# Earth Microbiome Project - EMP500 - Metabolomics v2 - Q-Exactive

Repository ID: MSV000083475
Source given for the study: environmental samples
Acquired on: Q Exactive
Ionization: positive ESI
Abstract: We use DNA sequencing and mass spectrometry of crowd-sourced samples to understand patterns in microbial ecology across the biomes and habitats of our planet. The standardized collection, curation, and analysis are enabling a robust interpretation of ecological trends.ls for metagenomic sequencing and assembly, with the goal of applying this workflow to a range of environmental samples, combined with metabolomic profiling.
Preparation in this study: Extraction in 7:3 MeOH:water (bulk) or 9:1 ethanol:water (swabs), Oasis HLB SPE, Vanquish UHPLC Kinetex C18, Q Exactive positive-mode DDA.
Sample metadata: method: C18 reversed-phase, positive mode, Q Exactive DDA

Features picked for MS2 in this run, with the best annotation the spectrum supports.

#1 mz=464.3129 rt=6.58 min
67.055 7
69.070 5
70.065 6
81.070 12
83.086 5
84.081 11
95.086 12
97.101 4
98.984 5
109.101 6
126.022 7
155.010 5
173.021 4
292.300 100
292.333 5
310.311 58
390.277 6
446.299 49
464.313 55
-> Likely formula C23H46NO6P ([M+H]+, ion C23H47NO6P+). Likely class: Glycerophospholipids.
Peak formulas, by exact mass: m/z 67.055 C5H7+; m/z 69.070 C5H9+; m/z 70.065 C4H8N+; m/z 81.070 C6H9+; m/z 83.086 C6H11+; m/z 84.081 C5H10N+; m/z 95.086 C7H11+; m/z 97.101 C7H13+; m/z 98.984 H4O4P+; m/z 109.101 C8H13+; m/z 155.010 C3H8O5P+; m/z 173.021 C3H10O6P+; m/z 292.300 C20H38N+; m/z 310.311 C20H40NO+; m/z 390.277 C20H41NO4P+; m/z 464.313 C23H47NO6P+ (precursor)
Ranked candidates for C23H46NO6P [M+H]+: CCCCCC=CCC=CCCCCCCCCNCCOP(=O)(O)OCC(O)CO (in silico) 0.13; other 0.87

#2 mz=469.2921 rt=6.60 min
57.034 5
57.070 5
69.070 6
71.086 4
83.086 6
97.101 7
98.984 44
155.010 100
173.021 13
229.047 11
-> Lipid LPG O-16:1 (C22H45O8P, [M+H]+); chains and positions are not fixed.
Peak formulas, by exact mass: m/z 57.034 C3H5O+; m/z 57.070 C4H9+; m/z 69.070 C5H9+; m/z 71.086 C5H11+; m/z 83.086 C6H11+; m/z 97.101 C7H13+; m/z 98.984 H4O4P+; m/z 155.010 C3H8O5P+; m/z 173.021 C3H10O6P+; m/z 229.047 C6H14O7P+

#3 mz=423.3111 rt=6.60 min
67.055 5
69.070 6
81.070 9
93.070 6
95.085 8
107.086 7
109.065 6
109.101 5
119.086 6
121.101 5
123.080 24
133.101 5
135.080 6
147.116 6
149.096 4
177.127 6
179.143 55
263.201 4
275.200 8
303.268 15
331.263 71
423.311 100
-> Composition C25H43O5+; not identified further.
Peak formulas, by exact mass: m/z 67.055 C5H7+; m/z 69.070 C5H9+; m/z 81.070 C6H9+; m/z 93.070 C7H9+; m/z 95.085 C7H11+; m/z 107.086 C8H11+; m/z 109.065 C7H9O+; m/z 109.101 C8H13+; m/z 119.086 C9H11+; m/z 123.080 C8H11O+; m/z 135.080 C9H11O+; m/z 147.116 C11H15+; m/z 149.096 C10H13O+; m/z 177.127 C12H17O+; m/z 179.143 C12H19O+; m/z 263.201 C17H27O2+; m/z 275.200 C18H27O2+; m/z 303.268 C21H35O+; m/z 331.263 C22H35O2+; m/z 423.311 C25H43O5+ (precursor)

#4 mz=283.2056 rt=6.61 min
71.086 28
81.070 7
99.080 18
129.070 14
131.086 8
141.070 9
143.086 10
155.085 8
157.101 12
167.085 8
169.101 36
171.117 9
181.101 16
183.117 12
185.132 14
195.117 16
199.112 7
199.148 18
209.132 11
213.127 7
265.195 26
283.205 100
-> Composition C20H27O+; not identified further.
Peak formulas, by exact mass: m/z 71.086 C5H11+; m/z 81.070 C6H9+; m/z 99.080 C6H11O+; m/z 129.070 C10H9+; m/z 131.086 C10H11+; m/z 141.070 C11H9+; m/z 143.086 C11H11+; m/z 155.085 C12H11+; m/z 157.101 C12H13+; m/z 167.085 C13H11+; m/z 169.101 C13H13+; m/z 171.117 C13H15+; m/z 181.101 C14H13+; m/z 183.117 C14H15+; m/z 185.132 C14H17+; m/z 195.117 C15H15+; m/z 199.112 C14H15O+; m/z 199.148 C15H19+; m/z 209.132 C16H17+; m/z 213.127 C15H17O+; m/z 265.195 C20H25+; m/z 283.205 C20H27O+ (precursor)

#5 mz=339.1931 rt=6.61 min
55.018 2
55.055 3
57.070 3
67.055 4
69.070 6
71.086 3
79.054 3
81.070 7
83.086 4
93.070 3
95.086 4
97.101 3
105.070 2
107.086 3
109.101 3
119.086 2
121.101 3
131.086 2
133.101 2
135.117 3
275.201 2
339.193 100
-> Ion formula probably C20H28NaO3+.
Peak formulas, by exact mass: m/z 55.018 C3H3O+; m/z 55.055 C4H7+; m/z 57.070 C4H9+; m/z 67.055 C5H7+; m/z 69.070 C5H9+; m/z 71.086 C5H11+; m/z 79.054 C6H7+; m/z 81.070 C6H9+; m/z 83.086 C6H11+; m/z 93.070 C7H9+; m/z 95.086 C7H11+; m/z 97.101 C7H13+; m/z 105.070 C8H9+; m/z 107.086 C8H11+; m/z 109.101 C8H13+; m/z 119.086 C9H11+; m/z 131.086 C10H11+; m/z 135.117 C10H15+; m/z 275.201 C18H27O2+; m/z 339.193 C20H28NaO3+ (precursor)

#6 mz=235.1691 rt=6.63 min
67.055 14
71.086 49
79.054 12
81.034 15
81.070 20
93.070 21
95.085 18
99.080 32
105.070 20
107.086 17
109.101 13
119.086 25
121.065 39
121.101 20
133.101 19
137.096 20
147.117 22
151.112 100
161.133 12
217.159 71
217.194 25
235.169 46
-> Composition C15H23O2+; not identified further.
Peak formulas, by exact mass: m/z 67.055 C5H7+; m/z 71.086 C5H11+; m/z 79.054 C6H7+; m/z 81.034 C5H5O+; m/z 81.070 C6H9+; m/z 93.070 C7H9+; m/z 95.085 C7H11+; m/z 99.080 C6H11O+; m/z 105.070 C8H9+; m/z 107.086 C8H11+; m/z 109.101 C8H13+; m/z 119.086 C9H11+; m/z 121.065 C8H9O+; m/z 137.096 C9H13O+; m/z 147.117 C11H15+; m/z 151.112 C10H15O+; m/z 161.133 C12H17+; m/z 217.159 C15H21O+; m/z 235.169 C15H23O2+ (precursor)

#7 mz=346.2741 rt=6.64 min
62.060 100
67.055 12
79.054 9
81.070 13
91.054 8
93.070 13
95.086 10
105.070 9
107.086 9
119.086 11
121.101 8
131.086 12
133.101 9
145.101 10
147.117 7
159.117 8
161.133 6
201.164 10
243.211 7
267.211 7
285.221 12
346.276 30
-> Level 3: NAE 20:5 | C22H35NO2 | [M+H]+.
Peak formulas, by exact mass: m/z 62.060 C2H8NO+; m/z 67.055 C5H7+; m/z 79.054 C6H7+; m/z 81.070 C6H9+; m/z 91.054 C7H7+; m/z 93.070 C7H9+; m/z 95.086 C7H11+; m/z 105.070 C8H9+; m/z 107.086 C8H11+; m/z 119.086 C9H11+; m/z 131.086 C10H11+; m/z 145.101 C11H13+; m/z 147.117 C11H15+; m/z 159.117 C12H15+; m/z 161.133 C12H17+; m/z 201.164 C15H21+; m/z 243.211 C18H27+; m/z 267.211 C20H27+; m/z 285.221 C20H29O+; m/z 346.276 C22H36NO2+ (precursor)

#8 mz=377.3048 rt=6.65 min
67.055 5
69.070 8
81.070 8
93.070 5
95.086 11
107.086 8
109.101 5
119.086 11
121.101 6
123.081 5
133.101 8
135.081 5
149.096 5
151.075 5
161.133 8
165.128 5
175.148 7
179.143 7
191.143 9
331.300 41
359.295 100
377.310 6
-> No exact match. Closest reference: FA 18:2;O3 ([M+H-2H2O]+ 293.2111), shifted by +84.0939 (+C6H12). That gives C24H41O3+. Probably C6H12 more (longer chain); the site is not known. The link is tentative.
Peak formulas, by exact mass: m/z 67.055 C5H7+; m/z 69.070 C5H9+; m/z 81.070 C6H9+; m/z 93.070 C7H9+; m/z 95.086 C7H11+; m/z 107.086 C8H11+; m/z 109.101 C8H13+; m/z 119.086 C9H11+; m/z 123.081 C8H11O+; m/z 135.081 C9H11O+; m/z 149.096 C10H13O+; m/z 161.133 C12H17+; m/z 175.148 C13H19+; m/z 179.143 C12H19O+; m/z 191.143 C13H19O+; m/z 331.300 C23H39O+; m/z 359.295 C24H39O2+

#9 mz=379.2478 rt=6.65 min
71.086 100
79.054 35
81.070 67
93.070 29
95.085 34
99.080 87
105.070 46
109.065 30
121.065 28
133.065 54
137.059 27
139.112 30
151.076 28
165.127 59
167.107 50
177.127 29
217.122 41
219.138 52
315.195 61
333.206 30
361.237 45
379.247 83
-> Composition C22H35O5+; not identified further.
Peak formulas, by exact mass: m/z 71.086 C5H11+; m/z 79.054 C6H7+; m/z 81.070 C6H9+; m/z 93.070 C7H9+; m/z 95.085 C7H11+; m/z 99.080 C6H11O+; m/z 105.070 C8H9+; m/z 109.065 C7H9O+; m/z 121.065 C8H9O+; m/z 133.065 C9H9O+; m/z 137.059 C8H9O2+; m/z 139.112 C9H15O+; m/z 151.076 C9H11O2+; m/z 165.127 C11H17O+; m/z 167.107 C10H15O2+; m/z 177.127 C12H17O+; m/z 217.122 C14H17O2+; m/z 219.138 C14H19O2+; m/z 315.195 C20H27O3+; m/z 333.206 C20H29O4+; m/z 361.237 C22H33O4+; m/z 379.247 C22H35O5+ (precursor)

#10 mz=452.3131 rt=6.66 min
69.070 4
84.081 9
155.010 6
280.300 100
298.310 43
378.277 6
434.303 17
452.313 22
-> Lipid LPE O-17:1 (C22H46NO6P, [M+H]+); chains and positions are not fixed.
Peak formulas, by exact mass: m/z 69.070 C5H9+; m/z 84.081 C5H10N+; m/z 155.010 C3H8O5P+; m/z 280.300 C19H38N+; m/z 298.310 C19H40NO+; m/z 378.277 C19H41NO4P+; m/z 434.303 C22H45NO5P+; m/z 452.313 C22H47NO6P+ (precursor)

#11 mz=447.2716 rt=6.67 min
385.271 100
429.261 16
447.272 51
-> Composition C24H40NaO6+; not identified further. Likely class: Prenol lipids.
Peak formulas, by exact mass: m/z 385.271 C23H38NaO3+; m/z 429.261 C24H38NaO5+; m/z 447.272 C24H40NaO6+ (precursor)

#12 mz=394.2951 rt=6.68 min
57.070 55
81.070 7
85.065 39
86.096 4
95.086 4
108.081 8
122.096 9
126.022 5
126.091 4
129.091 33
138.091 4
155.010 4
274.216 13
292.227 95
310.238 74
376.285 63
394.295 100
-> Composition C23H40NO4+; not identified further.
Peak formulas, by exact mass: m/z 57.070 C4H9+; m/z 81.070 C6H9+; m/z 85.065 C5H9O+; m/z 86.096 C5H12N+; m/z 95.086 C7H11+; m/z 108.081 C7H10N+; m/z 122.096 C8H12N+; m/z 126.091 C7H12NO+; m/z 129.091 C7H13O2+; m/z 138.091 C8H12NO+; m/z 274.216 C18H28NO+; m/z 292.227 C18H30NO2+; m/z 310.238 C18H32NO3+; m/z 376.285 C23H38NO3+; m/z 394.295 C23H40NO4+ (precursor)
